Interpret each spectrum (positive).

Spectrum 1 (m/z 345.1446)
136.0761 100 C8H10NO+
70.0655 13
115.0869 12
86.0965 9
72.0812 8
187.1076 7
129.1028 5
182.0813 4 C9H12NO3+ (loss of C9H9NO2)
173.0924 4
137.0795 4
281.1605 3
105.0337 3
155.0817 3
119.0493 3 C8H7O+
164.0789 3
172.1083 2
163.0755 2
165.0549 2 C9H9O3+ (loss of C9H12N2O2)
211.1082 2
89.0599 2
[M+H]+ of C18H20N2O5. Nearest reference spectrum Tyr-Tyr, NC(Cc1ccc(O)cc1)C(O)=NC(Cc1ccc(O)cc1)C(=O)O; the fit is partial, so an isomer is as likely. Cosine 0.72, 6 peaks. Observed at 57 s.

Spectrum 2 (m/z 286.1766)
70.0655 100 C4H8N+
127.0869 63 C6H11N2O+ (loss of C7H13NO3)
86.0967 48 C5H12N+
115.0868 47 C5H11N2O+ (loss of C8H13NO3)
173.0923 47 C7H13N2O3+ (loss of C6H11NO)
72.0811 42 C4H10N+
116.0710 36 C5H10NO2+ (loss of C8H14N2O2)
129.1026 31 C6H13N2O+ (loss of C7H11NO3)
155.0816 29 C7H11N2O2+ (loss of C6H13NO2)
143.1180 23 C7H15N2O+ (loss of C6H9NO3)
229.1557 17 C11H21N2O3+ (loss of C2H3NO)
194.0902 16
183.1130 16 C9H15N2O2+ (loss of C4H9NO2)
166.0864 16 C9H12NO2+ (loss of C4H12N2O2)
223.1084 11 C11H15N2O3+ (loss of C2H9NO)
86.0602 10 C4H8NO+
84.0444 9 C4H6NO+
211.1078 9 C10H15N2O3+ (loss of C3H9NO)
98.0600 9 C5H8NO+ (loss of C8H16N2O3)
84.0808 8 C5H10N+
155.0455 7 C6H7N2O3+ (loss of C7H17NO)
171.1124 6 C8H15N2O2+ (loss of C5H9NO2)
142.0867 6 C7H12NO2+ (loss of C6H12N2O2)
118.0864 6 C5H12NO2+ (loss of C8H12N2O2)
220.0707 5
126.0555 5 C6H8NO2+ (loss of C7H16N2O2)
169.0988 4
80.0910 4
C13H24N3O4+; most likely C13H23N3O4 as [M+H]+. No structure assigned. Confidence 0.94. Observed at 61 s.
Chance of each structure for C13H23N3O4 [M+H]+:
  Gly-Pro-Ile, CCC(C)C(NC(=O)C1CCCN1C(=O)CN)C(=O)O (15%)
  Gly-Pro-Leu, CC(C)CC(NC(=O)C1CCCN1C(=O)CN)C(=O)O (10%)
  other (75%)

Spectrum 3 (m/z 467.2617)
70.0655 100 C4H8N+
129.1026 60 C6H13N2O+
171.0765 52 C7H11N2O3+
268.1291 35 C12H18N3O4+ (loss of C9H17N3O2)
86.0603 26 C4H8NO+
311.1707 19
226.1194 18 C10H16N3O3+
339.1663 16 C15H23N4O5+ (loss of C6H12N2O)
169.0974 15 C8H13N2O2+
297.1925 14 C14H25N4O3+ (loss of C7H10N2O3)
242.1501 14 C11H20N3O3+
183.0773 12 C8H11N2O3+
127.0867 11 C6H11N2O+
141.1028 10 C7H13N2O+
339.2038 10 C16H27N4O4+ (loss of C5H8N2O2)
200.1397 9 C9H18N3O2+
396.1895 8 C17H26N5O6+ (loss of C4H9N)
155.0818 8 C7H11N2O2+
115.0866 7 C5H11N2O+
198.1252 6
143.0819 5 C6H11N2O2+
167.0819 5 C8H11N2O2+
312.1725 5
172.0803 4
210.1252 4
395.1361 4
135.9800 4
368.6866 4
C21H35N6O6+; most likely C21H34N6O6 as [M+H]+. No structure assigned. Confidence 0.96. Observed at 57 s.

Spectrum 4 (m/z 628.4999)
89.0599 100 C4H9O2+
133.0863 43 C6H13O3+
57.0705 27 C4H9+
71.0860 26 C5H11+
85.1014 19 C6H13+
87.0442 8 C4H7O2+
73.0651 7 C4H9O+
117.0911 6 C6H13O2+
177.1120 5 C8H17O4+
97.1014 4 C7H13+
123.0811 3
83.0857 3 C6H11+
492.2521 2
410.7341 2
175.0947 2
554.6734 2
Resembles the [M+NH4]+ spectrum of Polidocanol (CCCCCCCCCCCCOCCOCCOCCOCCOCCOCCOCCOCCOCCO, m/z 600.4681); the precursor differs by +C2H4. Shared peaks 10, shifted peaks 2. Likely C32H66O10, observed as [M+NH4]+. Suggests C2H4 more (chain two carbons longer, or two methyls). The formula is firmer than the structure. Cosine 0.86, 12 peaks. Observed at 427 s.

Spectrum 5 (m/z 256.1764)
89.0599 100 C4H9O2+ (loss of C6H17NO4)
133.0864 60 C6H13O3+ (loss of C4H13NO3)
70.0656 31
239.1495 18 C10H23O6+ (loss of NH3)
149.0603 17
72.0812 7
129.1024 6
151.0968 5 C6H15O4+ (loss of C4H11NO2)
177.1128 5 C8H17O4+ (loss of C2H9NO2)
74.0967 5
115.0865 5
86.0602 4
86.0966 4
143.1182 4
140.0711 4
84.0809 4
105.0339 3
211.1450 3
100.0753 3
240.1520 2
158.9284 2
108.8468 2
179.0826 2
157.0612 2
155.0815 2
112.0759 2
The ion is C10H26NO6+. Confidence 0.99. Observed at 62 s.

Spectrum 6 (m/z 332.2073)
97.0650 100 C6H9O+
149.0599 77 C9H9O2+ (loss of C7H21NO4)
113.0603 60 C6H9O2+
150.0632 55
101.0598 49 C5H9O2+
99.0443 38 C5H7O2+
111.0806 32 C7H11O+
115.0757 26 C6H11O2+
123.0807 26 C8H11O+
109.0650 23 C7H9O+
95.0856 23 C7H11+
120.0812 21
169.0862 20 C9H13O3+ (loss of C7H17NO3)
131.0708 18 C6H11O3+
69.0701 17 C5H9+
127.0755 16 C7H11O2+
55.0549 15 C4H7+
125.0968 15 C8H13O+
57.0339 14 C3H5O+
79.0543 14 C6H7+
139.0756 13 C8H11O2+ (loss of C8H19NO4)
125.0600 13 C7H9O2+
151.0664 12
164.9204 12
59.0497 12 C3H7O+
99.0804 11 C6H11O+
109.1011 11 C8H13+
85.0649 11 C5H9O+
The ion is C16H30NO6+. Confidence 0.97. Observed at 239 s.

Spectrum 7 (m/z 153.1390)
153.1390 100 C9H17N2+ (precursor)
94.0653 18 C6H8N+ (loss of C3H9N)
108.0811 11 C7H10N+ (loss of C2H7N)
136.0761 9
111.0808 7
93.0700 5 C7H9+ (loss of C2H8N2)
126.0915 4
136.0397 4
130.0171 3
96.0809 2 C6H10N+ (loss of C3H7N)
69.0340 2
102.0221 2
72.0811 1 C4H10N+ (loss of C5H7N)
84.0812 1 C5H10N+ (loss of C4H7N)
95.0496 1
110.0843 1
91.0543 1
71.0495 1
112.0066 1
97.0763 1 C5H9N2+ (loss of C4H8)
111.0921 1 C6H11N2+ (loss of C3H6)
70.0653 1 C4H8N+ (loss of C5H9N)
58.0655 1 C3H8N+ (loss of C6H9N)
125.0954 1
59.0734 1
122.9178 1
112.0759 1
56.0499 1 C3H6N+ (loss of C6H11N)
The ion is C9H17N2+. Confidence 0.91. Observed at 120 s.

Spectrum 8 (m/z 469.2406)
70.0655 100 C4H8N+
226.1187 47 C10H16N3O3+
115.0870 26 C5H11N2O+
155.0818 24 C7H11N2O2+
173.0923 19 C7H13N2O3+
169.0973 16 C8H13N2O2+
127.0871 14 C6H11N2O+
254.1127 13 C9H14N6O3+•
269.1603 11 C11H25O7+
141.1025 11 C7H13N2O+
172.1078 11 C7H14N3O2+
86.0602 8 C4H8NO+
341.1833 7 C15H25N4O5+ (loss of C5H8N2O2)
326.1821 6 C14H24N5O4+ (loss of C6H9NO3)
116.0709 6 C5H10NO2+
84.0810 5 C5H10N+
86.0967 5 C5H12N+
268.1295 5 C12H18N3O4+
228.1346 5 C10H18N3O3+
129.1026 5 C6H13N2O+
238.1181 5
186.1241 5 C8H16N3O2+
171.0768 5 C7H11N2O3+
354.1774 5 C15H24N5O5+ (loss of C5H9NO2)
183.0766 4 C8H11N2O3+
131.0821 4 C5H11N2O2+
71.0689 4
283.1395 4
C20H33N6O7+; most likely C20H32N6O7 as [M+H]+. No structure assigned. Class: Polypeptides. Confidence 0.97. Observed at 38 s.

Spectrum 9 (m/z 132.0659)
56.0500 100 C3H6N+ (loss of C2H4O3)
88.0758 40 C4H10NO+ (loss of CO2)
86.0967 14
132.0657 13 C5H10NO3+ (precursor)
71.0493 10 C4H7O+ (loss of CH3NO2)
100.0393 7 C4H6NO2+ (loss of CH4O)
86.0604 6 C4H8NO+ (loss of CH2O2)
72.0811 4
58.0293 4 C2H4NO+ (loss of C3H6O2)
99.0635 4
89.0600 3
73.0527 3
72.0448 3
122.0189 3
113.9641 3
57.0341 3
114.0554 3
72.0529 3
114.0922 2
72.9376 2
C5H10NO3+; most likely C5H9NO3 as [M+H]+. No structure assigned. Confidence 0.88. Observed at 36 s.
Chance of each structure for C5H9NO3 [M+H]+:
  4-methoxy-4-methyl-1,3-oxazolidin-2-one, COC1(C)COC(=O)N1 (4%)
  4-methoxy-5-methyl-1,3-oxazolidin-2-one, COC1NC(=O)OC1C (3%)
  COC1OC(=O)NC1C (in silico) (3%)
  other (90%)

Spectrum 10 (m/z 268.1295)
70.0655 100 C4H8N+ (loss of C8H10N2O4)
250.1188 23 C12H16N3O3+ (loss of H2O)
114.0552 15 C5H8NO2+ (loss of C7H10N2O2)
86.0601 14 C4H8NO+ (loss of C8H10N2O3)
84.0810 12 C5H10N+ (loss of C7H8N2O4)
236.1392 10
157.0972 10 C7H13N2O2+ (loss of C5H5NO2)
112.0762 10 C6H10NO+ (loss of C6H8N2O3)
142.0501 10 C6H8NO3+ (loss of C6H10N2O)
115.0867 9 C5H11N2O+ (loss of C7H7NO3)
126.0556 8 C6H8NO2+ (loss of C6H10N2O2)
178.0875 6 C10H12NO2+ (loss of C2H6N2O2)
181.0607 6 C8H9N2O3+ (loss of C4H9NO)
105.0338 6 C7H5O+ (loss of C5H13N3O3)
193.1344 6 C11H17N2O+ (loss of CHNO3)
250.1551 6
127.0868 6 C6H11N2O+ (loss of C6H7NO3)
72.0810 6 C4H10N+ (loss of C8H8N2O4)
140.0709 5 C7H10NO2+ (loss of C5H8N2O2)
252.1347 5
223.1076 5 C11H15N2O3+ (loss of CH3NO)
100.0756 5 C5H10NO+ (loss of C7H8N2O3)
139.0866 5 C7H11N2O+ (loss of C5H7NO3)
209.1293 5 C11H17N2O2+ (loss of CHNO2)
71.0686 5
112.0876 5 C5H10N3+ (loss of C7H8O4)
198.1241 4
129.1033 4
Best ion formula, uncertain: C12H18N3O4+. Confidence 0.81. Observed at 41 s.

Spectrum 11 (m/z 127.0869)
84.0810 100 C5H10N+ (loss of HNCO)
84.9599 73
127.0870 48 C6H11N2O+ (precursor)
110.0603 41 C6H8NO+ (loss of NH3)
84.0446 32 C4H6NO+ (loss of C2H5N)
67.0546 24 C5H7+ (loss of CH4N2O)
82.0653 11 C5H8N+ (loss of CH3NO)
56.0500 9 C3H6N+ (loss of C3H5NO)
81.0702 8
70.0656 6 C4H8N+ (loss of C2H3NO)
109.0652 6
86.0967 6
100.0247 5
71.0494 5 C4H7O+ (loss of C2H4N2)
98.0604 5 C5H8NO+ (loss of CH3N)
72.0810 5 C4H10N+ (loss of C2HNO)
56.9654 4
86.9561 4
85.9634 4
86.9926 4
108.0443 4
96.0106 3
98.0965 3
55.0548 3
60.9580 3
The ion is C6H11N2O+. Confidence 0.99. Observed at 61 s.

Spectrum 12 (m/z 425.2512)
70.0655 100 C4H8N+
129.1026 76 C6H13N2O+
226.1187 42 C10H16N3O3+ (loss of C9H17N3O2)
115.0868 26 C5H11N2O+
269.1612 14 C12H21N4O3+ (loss of C7H12N2O2)
155.0817 14 C7H11N2O2+
169.0974 11 C8H13N2O2+
72.0811 10 C4H10N+
141.1025 10 C7H13N2O+
127.0869 9 C6H11N2O+
297.1924 9 C14H25N4O3+ (loss of C5H8N2O2)
112.0759 8 C6H10NO+
200.1404 7 C9H18N3O2+
140.0708 7 C7H10NO2+
297.1576 6
210.1240 6 C10H16N3O2+
169.1339 5 C9H17N2O+
86.0600 5 C4H8NO+
252.1342 4 C12H18N3O3+ (loss of C7H15N3O2)
229.1292 4
101.0712 4
227.1210 4
326.1834 4
354.1777 4
280.1291 4
172.1083 3
181.0976 3
98.0601 3
C19H33N6O5+; most likely C19H32N6O5 as [M+H]+. No structure assigned. Confidence 0.95. Observed at 53 s.

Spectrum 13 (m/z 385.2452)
169.1339 100 C9H17N2O+
70.0655 78 C4H8N+
197.1289 20 C10H17N2O2+ (loss of C8H16N2O3)
72.0811 11 C4H10N+
86.0967 10 C5H12N+
189.1239 7 C8H17N2O3+ (loss of C10H16N2O2)
157.0975 6 C7H13N2O2+
254.1496 5 C12H20N3O3+ (loss of C6H13NO2)
170.1373 4
132.1022 4 C6H14NO2+
288.1925 4
298.1768 3
71.0688 3
129.1024 2
C18H33N4O5+; most likely C18H32N4O5 as [M+H]+. No structure assigned. Class: Polypeptides. Confidence 1.00. Observed at 144 s.

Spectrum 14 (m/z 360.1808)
163.0756 100 C10H11O2+ (loss of C10H15NO3)
105.0337 29 C7H5O+
70.0656 21
86.0966 8
164.0789 6
72.0812 4
86.0602 4
129.1022 3
116.0708 3
143.1185 2
The ion is C20H26NO5+. Class: Benzene and substituted derivatives. Confidence 0.92. Observed at 58 s.

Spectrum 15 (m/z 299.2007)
215.1071 100 C14H15O2+ (loss of C6H12)
216.1104 34
257.1540 27 C17H21O2+ (loss of C3H6)
258.1576 12
197.0968 6 C14H13O+ (loss of C6H14O)
128.1437 5
57.0704 5 C4H9+
156.1387 3
107.9670 3
217.1126 2
C20H27O2+; most likely C20H26O2 as [M+H]+. No structure assigned. Confidence 0.94. Observed at 329 s.
Chance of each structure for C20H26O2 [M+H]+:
  Cc1cc(O)c(C(C)C)cc1-c1cc(C(C)C)c(O)cc1C (6%)
  Cc1cc(-c2cc(C)cc(C(C)C)c2O)c(O)c(C(C)C)c1 (3%)
  Cc1cc(-c2cc(C)c(O)cc2C(C)C)c(C(C)C)cc1O (3%)
  other (88%)

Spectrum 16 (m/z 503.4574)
123.1172 100 C9H15+
430.3679 87 C28H48NO2+ (loss of C4H11N)
503.4576 32 C32H59N2O2+ (precursor)
364.3212 31 C23H42NO2+ (loss of C9H17N)
431.3712 16
81.0701 11 C6H9+
58.0656 10 C3H8N+
124.1207 5
184.8887 4
365.3242 4
319.3004 3
97.0647 3
123.0812 3
83.0854 3
304.2805 3
180.8306 3
107.9669 3
C32H59N2O2+ fits the precursor and fragments; [M+H]+ of C32H58N2O2. Structure not assigned. Observed at 432 s.

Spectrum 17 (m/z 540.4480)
89.0598 100
133.0864 44
57.0704 22 C4H9+
71.0859 19 C5H11+
85.1014 16 C6H13+
177.1127 7
73.0652 6 C4H9O+
69.0702 4
83.0857 4
97.1015 4
87.0442 3
195.1241 3
111.1171 3
90.0632 2
256.2640 2
117.0913 2
311.2935 2
134.0893 2
107.9671 2
C28H62NO8+; most likely C28H58O8 as [M+NH4]+. No structure assigned. Class: Organooxygen compounds. Confidence 0.97. Observed at 430 s.
Chance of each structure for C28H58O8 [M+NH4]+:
  CCCCCCCCCCCCCCOCCOCCOCCOCCOCCOCCOCCO (48%)
  other (52%)

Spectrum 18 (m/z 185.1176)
121.1015 100 C9H13+ (loss of CH2O2 + H2O)
84.9600 57
123.1171 35 C9H15+ (loss of CH2O3)
139.1120 33 C9H15O+ (loss of CH2O2)
81.0702 31 C6H9+ (loss of C4H8O3)
109.0651 26 C7H9O+ (loss of C3H8O2)
125.0599 20 C7H9O2+ (loss of C3H8O)
143.9972 19
167.1070 18 C10H15O2+ (loss of H2O)
125.0965 18 C8H13O+ (loss of C2H4O2)
107.0859 15 C8H11+ (loss of C2H6O3)
71.0495 15 C4H7O+ (loss of C6H10O2)
117.9800 15
123.0809 14 C8H11O+ (loss of C2H6O2)
97.0649 14 C6H9O+ (loss of C4H8O2)
113.0599 12 C6H9O2+ (loss of C4H8O)
127.0760 11 C7H11O2+ (loss of C3H6O)
162.0069 10
95.0855 10 C7H11+ (loss of C3H6O3)
114.9566 10
111.0441 10 C6H7O2+ (loss of C4H10O)
115.9641 9
93.0702 9 C7H9+ (loss of C3H8O3)
79.0545 8 C6H7+ (loss of C4H10O3)
125.9871 8
72.0811 8
83.0492 7 C5H7O+ (loss of C5H10O2)
85.0651 7 C5H9O+ (loss of C5H8O2)
C10H17O3+; most likely C10H16O3 as [M+H]+. No structure assigned. Confidence 0.92. Observed at 201 s.

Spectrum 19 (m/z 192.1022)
174.0916 100 C11H12NO+ (loss of H2O)
192.0991 45
70.0655 11 C4H8N+ (loss of C7H6O2)
146.0604 10 C9H8NO+ (loss of C2H6O)
120.0808 7 C8H10N+ (loss of C3H4O2)
176.1069 5
165.1017 5
96.0445 5 C5H6NO+ (loss of C6H8O)
175.0856 4
99.0442 4
123.0919 3
150.0905 3
102.8862 3
132.0816 3
164.1180 3
181.1823 3
124.0396 3
130.0656 2
80.1134 2
83.9047 2
The ion is C11H14NO2+. Confidence 0.99. Observed at 42 s.

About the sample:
Organism: Homo sapiens
Mass spectrometer: Q Exactive
Method: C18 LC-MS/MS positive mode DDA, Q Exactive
Treatment: hydrogen peroxide bleaching
Material: tooth crown (enamel and dentin)
Data set: phase 3 300 human teeth samples
